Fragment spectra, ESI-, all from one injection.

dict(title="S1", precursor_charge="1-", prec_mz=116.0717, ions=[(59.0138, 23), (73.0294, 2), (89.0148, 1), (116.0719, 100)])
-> Composition C5H10NO2-; not identified further. Likely class: Carboxylic acids and derivatives. Estimated probability 1.00. Retention 9.5 min. Energy setting: 40.
Annotated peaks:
- 59.0138 C2H3O2- loss of C3H7N
- 73.0294 C3H5O2- loss of C2H5N
- 116.0719 precursor

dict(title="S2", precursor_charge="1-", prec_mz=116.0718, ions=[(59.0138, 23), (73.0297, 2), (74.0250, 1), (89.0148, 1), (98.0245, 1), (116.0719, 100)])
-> Composition C5H10NO2-; not identified further. Likely class: Carboxylic acids and derivatives. Estimated probability 1.00. Retention 9.4 min. Energy setting: 40.
Annotated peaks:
- 59.0138 C2H3O2- loss of C3H7N
- 73.0297 C3H5O2- loss of C2H5N
- 74.0250 C2H4NO2- loss of C3H6
- 116.0719 precursor

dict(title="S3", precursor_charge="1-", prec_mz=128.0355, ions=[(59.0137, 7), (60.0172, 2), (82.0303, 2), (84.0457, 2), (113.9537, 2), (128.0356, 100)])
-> Composition C5H6NO3-; not identified further. Estimated probability 0.99. Retention 9.4 min. Energy setting: 40.
Annotated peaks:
- 59.0137 C2H3O2- loss of C3H3NO
- 82.0303 C4H4NO- loss of CH2O2
- 84.0457 C4H6NO- loss of CO2
- 128.0356 precursor

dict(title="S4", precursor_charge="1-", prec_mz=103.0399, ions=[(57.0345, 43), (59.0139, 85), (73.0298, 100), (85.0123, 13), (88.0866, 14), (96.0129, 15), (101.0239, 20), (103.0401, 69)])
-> Composition C4H7O3-; not identified further. Likely class: Organooxygen compounds. Estimated probability 1.00. Retention 9.2 min. Energy setting: 40.
Annotated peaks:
- 57.0345 C3H5O- loss of CH2O2
- 59.0139 C2H3O2- loss of C2H4O
- 73.0298 C3H5O2- loss of CH2O
- 103.0401 precursor

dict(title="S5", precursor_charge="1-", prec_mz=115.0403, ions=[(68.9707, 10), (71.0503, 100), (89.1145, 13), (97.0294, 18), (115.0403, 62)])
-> Composition C5H7O3-; not identified further. Estimated probability 1.00. Retention 9.5 min. Energy setting: 40.
Annotated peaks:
- 71.0503 C4H7O- loss of CO2
- 97.0294 C5H5O2- loss of H2O
- 115.0403 precursor

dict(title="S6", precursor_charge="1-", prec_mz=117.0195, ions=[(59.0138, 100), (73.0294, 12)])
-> Composition C4H5O4-; not identified further. Estimated probability 1.00. Retention 9.1 min. Energy setting: 40.
Annotated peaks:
- 59.0138 C2H3O2- loss of C2H2O2
- 73.0294 C3H5O2- loss of CO2

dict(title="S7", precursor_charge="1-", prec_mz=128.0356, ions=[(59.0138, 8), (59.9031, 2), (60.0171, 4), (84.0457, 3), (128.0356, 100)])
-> Composition C5H6NO3-; not identified further. Estimated probability 0.96. Retention 9.5 min. Energy setting: 40.
Annotated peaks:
- 59.0138 C2H3O2- loss of C3H3NO
- 84.0457 C4H6NO- loss of CO2
- 128.0356 precursor

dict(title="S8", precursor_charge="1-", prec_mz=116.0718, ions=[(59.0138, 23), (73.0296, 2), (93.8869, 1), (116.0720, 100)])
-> Composition C5H10NO2-; not identified further. Estimated probability 0.99. Retention 9.2 min. Energy setting: 40.
Annotated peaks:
- 59.0138 C2H3O2- loss of C3H7N
- 73.0296 C3H5O2- loss of C2H5N
- 116.0720 precursor

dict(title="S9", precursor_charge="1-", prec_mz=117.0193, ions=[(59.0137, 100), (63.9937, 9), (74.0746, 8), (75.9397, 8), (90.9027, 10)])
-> Composition C4H5O4-; not identified further. Estimated probability 0.98. Retention 9.2 min. Energy setting: 40.
Annotated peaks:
- 59.0137 C2H3O2- loss of C2H2O2

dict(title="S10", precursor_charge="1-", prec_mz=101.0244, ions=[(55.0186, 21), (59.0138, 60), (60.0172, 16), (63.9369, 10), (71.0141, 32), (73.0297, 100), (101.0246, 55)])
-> Composition C4H5O3-; not identified further. Estimated probability 1.00. Retention 9.4 min. Energy setting: 40.
Annotated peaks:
- 55.0186 C3H3O- loss of CH2O2
- 59.0138 C2H3O2- loss of C2H2O
- 71.0141 C3H3O2- loss of CH2O
- 73.0297 C3H5O2- loss of CO
- 101.0246 precursor

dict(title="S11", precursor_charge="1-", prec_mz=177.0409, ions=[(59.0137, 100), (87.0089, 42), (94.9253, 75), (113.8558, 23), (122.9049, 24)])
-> Composition C6H9O6-; not identified further. Estimated probability 0.96. Retention 9.1 min. Energy setting: 40.
Annotated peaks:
- 59.0137 C2H3O2-
- 87.0089 C3H3O3- loss of C3H6O3

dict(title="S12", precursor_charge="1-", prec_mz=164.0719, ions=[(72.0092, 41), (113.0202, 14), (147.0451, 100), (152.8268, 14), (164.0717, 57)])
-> Ion C9H10NO2-, likely [M-H]- of C9H11NO2; structure open. Estimated probability 0.96. Retention 9.1 min. Energy setting: 40.
Possible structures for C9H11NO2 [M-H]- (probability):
- 12% Phenylalanine, NC(Cc1ccccc1)C(=O)O
- 88% something else
Annotated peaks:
- 72.0092 C2H2NO2- loss of C7H8
- 147.0451 C9H7O2- loss of NH3
- 164.0717 precursor

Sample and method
Organism or sample type: Mus musculus
Acquired on: Thermo Q Exactive Plus Orbitrap
Study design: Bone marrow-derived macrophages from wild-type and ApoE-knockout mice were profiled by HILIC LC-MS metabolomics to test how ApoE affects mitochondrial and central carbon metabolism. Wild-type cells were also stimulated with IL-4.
Time: 16 hours
Dose: 20 ng/mL
Material: bone marrow-derived macrophages
Treatment: IL-4
Genotype: wild type
Study: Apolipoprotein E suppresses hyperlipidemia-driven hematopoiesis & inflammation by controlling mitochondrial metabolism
